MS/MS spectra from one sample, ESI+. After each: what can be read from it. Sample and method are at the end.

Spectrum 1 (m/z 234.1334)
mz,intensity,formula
229.7944,4,
219.7845,5,
217.1069,23,C10H17O5+ (loss of NH3)
210.9515,7,
199.0963,30,C10H15O4+ (loss of H2O + NH3)
185.0814,9,C9H13O4+ (loss of CH7NO)
173.0806,9,C8H13O4+ (loss of C2H7NO)
170.9577,19,
167.0702,100,C9H11O3+ (loss of CH9NO2)
155.0705,7,C8H11O3+ (loss of C2H9NO2)
152.9465,5,
139.0752,90,C8H11O2+ (loss of C2H9NO3)
111.0807,6,C7H11O+
109.0284,8,C6H5O2+
93.0700,18,C7H9+
86.0963,4,
84.9604,4,
81.0338,5,C5H5O+
75.0441,4,C3H7O2+
73.9791,4,
Call: C10H20NO5+; most likely C10H16O5 as [M+NH4]+. No structure assigned. Retention 2.1 min.

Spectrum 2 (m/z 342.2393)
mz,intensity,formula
342.2388,18,precursor
280.1896,5,C16H26NO3+ (loss of CH6N2O)
244.1748,2,
243.1701,66,C12H23N2O3+ (loss of C5H9NO)
231.0060,6,
229.1546,40,C11H21N2O3+
213.0403,2,
211.1439,8,C11H19N2O2+
197.1284,11,C10H17N2O2+
196.0968,9,C10H14NO3+
183.1487,9,C10H19N2O+
179.0704,4,C10H11O3+
169.1335,12,C9H17N2O+
146.1179,7,C7H16NO2+
136.0756,4,C8H10NO+
132.1022,4,
120.0807,14,C8H10N+
98.0601,3,
87.0441,9,C4H7O2+
86.0965,12,C5H12N+
72.0810,12,C4H10N+
70.0654,100,C4H8N+
Call: C17H32N3O4+; most likely C17H31N3O4 as [M+H]+. No structure assigned. Retention 2.1 min.

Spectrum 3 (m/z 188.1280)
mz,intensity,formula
171.1016,22,C9H15O3+ (loss of NH3)
170.1174,3,
153.0907,2,
125.0960,14,C8H13O+ (loss of CH5NO2)
111.0806,3,
107.0855,6,C8H11+ (loss of CH7NO3)
88.9526,2,
84.0890,3,
83.0856,100,C6H11+
55.0547,18,C4H7+
Call: C9H18NO3+; most likely C9H14O3 as [M+NH4]+. No structure assigned. Retention 1.9 min.

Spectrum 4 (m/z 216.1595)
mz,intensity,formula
198.1482,6,C11H20NO2+ (loss of H2O)
173.1369,11,
172.1331,47,C9H18NO2+ (loss of C2H4O)
169.9898,9,
159.1018,17,C8H15O3+ (loss of C3H7N)
156.1019,100,C8H14NO2+ (loss of C3H8O)
155.1258,24,
155.1068,17,C9H15O2+ (loss of C2H7NO)
154.1225,100,C9H16NO+ (loss of C2H6O2)
152.0709,5,
151.9785,11,
151.9387,41,
141.0789,6,
141.0546,26,
139.0752,64,C8H11O2+ (loss of C3H11NO)
138.0916,12,C8H12NO+ (loss of C3H10O2)
137.0957,26,C9H13O+ (loss of C2H9NO2)
125.0957,20,C8H13O+ (loss of C3H9NO2)
124.0757,75,
123.0804,6,C8H11O+ (loss of C3H11NO2)
109.1011,26,C8H13+
107.0853,11,C8H11+
103.0390,15,C4H7O3+
97.1013,30,C7H13+
96.0891,12,
96.0810,10,C6H10N+
95.0855,88,C7H11+
93.0701,6,C7H9+
83.0856,15,C6H11+
81.0699,18,C6H9+
79.0545,11,C6H7+
69.0702,14,C5H9+
67.0546,17,C5H7+
57.0340,14,C3H5O+
56.0500,13,C3H6N+
55.0548,17,C4H7+
Call: Ion formula C11H22NO3+; adduct and structure open. Retention 1.9 min.

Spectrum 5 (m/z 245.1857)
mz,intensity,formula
245.1852,6,precursor
229.0352,2,
218.0390,5,
158.0601,3,
132.1018,30,C6H14NO2+
86.0965,100,C5H12N+
72.0810,17,C4H10N+
72.0447,4,C3H6NO+
70.0655,7,C4H8N+
Call: Ion formula C12H25N2O3+; adduct and structure open. Retention 1.9 min.

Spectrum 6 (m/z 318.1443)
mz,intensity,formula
318.1464,6,precursor
274.1550,6,C15H20N3O2+ (loss of CO2)
219.0767,22,C11H11N2O3+ (loss of C5H9NO)
213.1243,9,C10H17N2O3+
212.1392,3,
202.0493,11,C11H8NO3+
175.0866,23,C10H11N2O+
158.0601,32,C10H8NO+
146.0601,12,C9H8NO+
132.0654,7,C5H10NO3+
129.1019,2,
86.0966,9,C5H12N+
84.0809,3,
72.0810,100,C4H10N+
70.0655,5,C4H8N+
55.0547,6,C4H7+
Call: Ion formula C16H20N3O4+; adduct and structure open. Retention 1.9 min.

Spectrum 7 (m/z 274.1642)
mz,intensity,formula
274.1643,10,precursor
256.1541,29,C13H22NO4+ (loss of H2O)
242.1385,18,C12H20NO4+ (loss of CH4O)
232.9283,2,
228.1593,14,C12H22NO3+ (loss of CH2O2)
214.1437,4,C11H20NO3+ (loss of C2H4O2)
197.1366,4,
196.1331,100,C11H18NO2+ (loss of C2H6O3)
168.1382,25,C10H18NO+
145.0495,5,C6H9O4+
144.0656,2,
130.0500,2,
84.0444,4,
Call: C13H24NO5+; most likely C13H23NO5 as [M+H]+. No structure assigned. Retention 2.1 min.

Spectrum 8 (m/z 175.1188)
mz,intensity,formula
175.1189,100,precursor
158.0922,22,C6H12N3O2+ (loss of NH3)
157.1078,4,C6H13N4O+ (loss of H2O)
151.9780,4,
151.9380,40,
134.0122,3,
133.9678,7,
133.9270,11,
130.0974,25,C5H12N3O+ (loss of CH3NO)
125.0024,9,
116.0706,60,C5H10NO2+ (loss of CH5N3)
115.0871,2,C5H11N2O+ (loss of CH4N2O)
112.0868,8,C5H10N3+ (loss of CH5NO2)
112.0758,2,
97.0075,3,
92.9495,15,
92.9000,3,
87.0441,33,
74.9310,9,
72.0809,3,C4H10N+
70.0654,80,C4H8N+
69.0336,2,
60.0560,63,
59.0497,2,
Call: Tentative: Arginine (C6H14N4O2, [M+H]+), N=C(N)NCCCC(N)C(=O)O, or a close isomer. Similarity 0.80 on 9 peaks. Retention 2.0 min.

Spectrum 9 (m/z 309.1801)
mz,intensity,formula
309.1803,6,precursor
249.1595,3,C14H21N2O2+ (loss of C2H4O2)
147.0442,2,C9H7O2+
146.1174,24,C7H16NO2+
144.1018,3,C7H14NO2+
137.0790,3,
136.0757,100,C8H10NO+
119.0491,5,C8H7O+
91.0542,3,C7H7+
86.0964,14,C5H12N+
Call: Level 3: related to the [M+H]+ ion of H-Tyr-Leu-OH, CC(C)CC(NC(=O)C(N)Cc1ccc(O)cc1)C(=O)O, with +CH2 (+14.0157 Da). (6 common, 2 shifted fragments) Likely C16H24N2O4, observed as [M+H]+. Most simply one more CH2 (methylated form or homolog), position undetermined. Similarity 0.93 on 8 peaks. Retention 2.1 min.

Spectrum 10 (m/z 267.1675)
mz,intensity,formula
267.1670,100,precursor
251.0498,4,
250.0544,3,
249.0510,4,
244.1725,5,
222.1479,3,C11H21NNaO2+ (loss of CH3NO)
221.9049,3,
220.9063,12,
214.8091,2,
191.0286,2,
187.0153,4,
167.0710,4,
159.0017,4,
158.0091,3,
157.0052,14,
144.1025,4,C7H14NO2+
135.0441,2,C8H7O2+
133.0854,5,
129.0106,2,
127.0386,3,C6H7O3+
117.0546,5,C5H9O3+
101.0591,2,C5H9O2+
89.0598,13,
84.0811,4,C5H10N+
75.9986,2,
73.0647,2,C4H9O+
73.0287,16,C3H5O2+
70.0655,2,C4H8N+
Call: C12H24N2NaO3+; most likely C12H24N2O3 as [M+Na]+. No structure assigned. Another ion of the same compound would help confirm this. Retention 2.0 min.

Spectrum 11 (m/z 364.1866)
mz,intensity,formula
364.1896,4,precursor
346.1777,8,C18H24N3O4+ (loss of H2O)
315.7176,2,
315.1090,4,
251.1022,46,C12H15N2O4+
236.1491,22,C10H22NO5+
234.0955,3,
233.0919,57,C12H13N2O3+
221.1285,3,
216.0654,49,C12H10NO3+
215.0811,3,
201.1228,3,
188.0707,9,C11H10NO2+
157.1335,3,
149.0232,3,
147.0630,3,
146.0600,100,C9H8NO+
132.1017,3,
120.0803,3,
116.1072,3,
116.0706,9,C5H10NO2+
88.0394,16,C3H6NO2+
86.0964,63,C5H12N+
85.0397,8,C3H5N2O+
72.0810,4,C4H10N+
70.0653,7,C4H8N+
57.0702,2,
Call: C18H26N3O5+; most likely C18H25N3O5 as [M+H]+. No structure assigned. Retention 1.9 min.

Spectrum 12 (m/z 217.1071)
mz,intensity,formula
217.1067,100,precursor
199.0967,11,C10H15O4+ (loss of H2O)
184.1330,13,
176.9713,5,
173.0808,90,C8H13O4+ (loss of C2H4O)
172.1331,6,
166.1224,7,
156.0739,5,
155.0702,100,C8H11O3+ (loss of C2H6O2)
153.9369,2,
146.1175,5,
134.8868,2,
129.0545,21,C6H9O3+ (loss of C4H8O2)
127.0754,3,
111.0804,3,
111.0440,52,C6H7O2+
101.0598,13,C5H9O2+
89.0598,12,C4H9O2+
86.0965,5,
83.0855,3,
83.0493,15,C5H7O+
72.0810,9,
55.0547,8,C4H7+
Call: Ion formula C10H17O5+; adduct and structure open. Retention 2.1 min.

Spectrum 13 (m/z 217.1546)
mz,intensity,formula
217.1545,100,precursor
194.9824,2,
185.1279,7,C9H17N2O2+ (loss of CH4O)
176.9719,9,
173.0805,2,
171.9861,2,
168.1017,8,C9H14NO2+ (loss of CH7NO)
157.1224,21,C9H17O2+ (loss of CH4N2O)
155.0706,2,
153.9364,6,
151.9390,2,
146.1172,2,
142.1226,60,C8H16NO+ (loss of C2H5NO2)
134.8862,2,
125.0961,12,C8H13O+ (loss of C2H8N2O2)
124.1122,5,C8H14N+ (loss of C2H7NO3)
117.0655,8,
114.1277,30,C7H16N+
107.0854,8,C8H11+
103.0501,11,C3H7N2O2+
99.0803,19,C6H11O+
97.1009,3,C7H13+
97.0646,2,C6H9O+
87.0553,35,C3H7N2O+
86.0964,5,
85.0397,59,C3H5N2O+
83.0857,5,C6H11+
83.0492,3,C5H7O+
81.0699,2,C6H9+
79.0543,3,C6H7+
74.0602,15,C3H8NO+
71.0857,24,C5H11+
69.0700,3,C5H9+
61.0400,8,
60.0448,32,C2H6NO+
55.0547,9,C4H7+
Call: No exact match. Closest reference: prima-1, O=C1C2CCN(CC2)C1(CO)CO ([M+NH4]+ 203.1390), shifted by +14.0157 (+CH2). (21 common, 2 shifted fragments) So [M+NH4]+ of C10H17NO3. Probably one more CH2 (methylated form or homolog); the site is not known. Treat the relationship as a lead only. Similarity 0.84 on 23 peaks. Retention 2.2 min.

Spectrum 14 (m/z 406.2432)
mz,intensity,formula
406.2435,67,precursor
389.2359,3,
388.2330,34,C19H34NO7+ (loss of H2O)
237.1525,4,
236.1492,100,C10H22NO5+
162.1125,5,C7H16NO3+
144.1018,10,C7H14NO2+
125.0960,2,
60.0811,2,
58.0655,6,C3H8N+
Call: C19H36NO8+; most likely C19H35NO8 as [M+H]+. No structure assigned. Class: Fatty Acyls. Retention 2.0 min.

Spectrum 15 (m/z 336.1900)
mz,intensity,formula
336.1902,3,precursor
273.0746,2,
237.1238,8,C12H17N2O3+ (loss of C5H9NO)
205.0974,18,C11H13N2O2+
190.0530,7,
189.1235,9,C8H17N2O3+
180.1019,12,C10H14NO2+
177.1022,44,C10H13N2O+
143.1178,6,C7H15N2O+
132.1018,15,C6H14NO2+
129.1024,3,
121.0842,3,
120.0807,100,C8H10N+
98.0600,8,C5H8NO+
86.0965,16,C5H12N+
72.0810,13,C4H10N+
56.0500,4,C3H6N+
Call: C17H26N3O4+; most likely C17H25N3O4 as [M+H]+. No structure assigned. Retention 2.1 min.
Chance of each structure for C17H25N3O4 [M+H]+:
  Gly-Phe-Leu, CC(C)CC(NC(=O)C(Cc1ccccc1)NC(=O)CN)C(=O)O: 20%
  Gly-Phe-Ile, CCC(C)C(NC(=O)C(Cc1ccccc1)NC(=O)CN)C(=O)O: 6%
  Phe-Gly-Leu, CC(C)CC(NC(=O)CNC(=O)C(N)Cc1ccccc1)C(=O)O: 3%
  none of these: 71%

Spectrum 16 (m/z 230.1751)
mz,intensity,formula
230.1746,57,precursor
212.1639,6,C12H22NO2+ (loss of H2O)
201.1480,31,C11H21O3+ (loss of CH3N)
198.1483,2,
188.1362,7,
187.1328,100,C10H19O3+ (loss of C2H5N)
184.0605,3,
173.1176,7,C9H17O3+ (loss of C3H7N)
170.1173,3,
169.1219,11,C10H17O2+ (loss of C2H7NO)
161.0957,2,
151.1119,8,C10H15O+ (loss of C2H9NO2)
141.0544,9,
133.1012,12,C10H13+ (loss of C2H11NO3)
123.1167,32,C9H15+
116.0705,3,
113.0593,2,
111.0802,2,
110.1044,3,
109.1012,29,C8H13+
109.0647,2,
107.0855,3,
101.0598,3,
95.0852,4,
93.0699,4,
86.0603,3,
83.0854,7,C6H11+
81.0700,7,C6H9+
71.0495,2,
67.0546,18,C5H7+
57.0339,3,
Call: Ion formula C12H24NO3+; adduct and structure open. Retention 2.2 min.

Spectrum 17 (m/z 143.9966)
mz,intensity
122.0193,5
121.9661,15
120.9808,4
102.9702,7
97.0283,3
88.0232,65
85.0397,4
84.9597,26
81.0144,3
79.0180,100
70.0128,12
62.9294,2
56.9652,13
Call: Unassigned. Retention 2.2 min.

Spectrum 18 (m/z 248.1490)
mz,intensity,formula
230.1752,5,
213.1122,42,C11H17O4+ (loss of H2O + NH3)
198.1488,2,
195.1017,8,C11H15O3+ (loss of 2 H2O + NH3)
186.1493,4,C10H20NO2+ (loss of CH2O3)
171.1017,8,C9H15O3+ (loss of C2H7NO2)
163.0754,10,C10H11O2+ (loss of CH11NO3)
162.0431,2,
157.0052,9,
155.0702,100,C8H11O3+ (loss of C3H11NO2)
153.0908,10,C9H13O2+ (loss of C2H9NO3)
135.0805,2,
127.0750,7,C7H11O2+
125.0963,2,
124.0870,12,
111.0806,7,C7H11O+
109.1012,2,
109.0647,21,C7H9O+
107.0854,2,
93.0699,7,C7H9+
Call: C11H22NO5+; most likely C11H18O5 as [M+NH4]+. No structure assigned. Retention 2.1 min.

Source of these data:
Source given for the study: environmental samples
Acquired on: Q Exactive
Preparation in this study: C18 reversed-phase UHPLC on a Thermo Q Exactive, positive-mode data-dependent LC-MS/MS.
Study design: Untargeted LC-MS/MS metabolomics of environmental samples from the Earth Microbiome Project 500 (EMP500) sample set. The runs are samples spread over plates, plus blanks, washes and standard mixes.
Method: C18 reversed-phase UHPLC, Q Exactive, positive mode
Dataset: EMP 500 Metabolomics
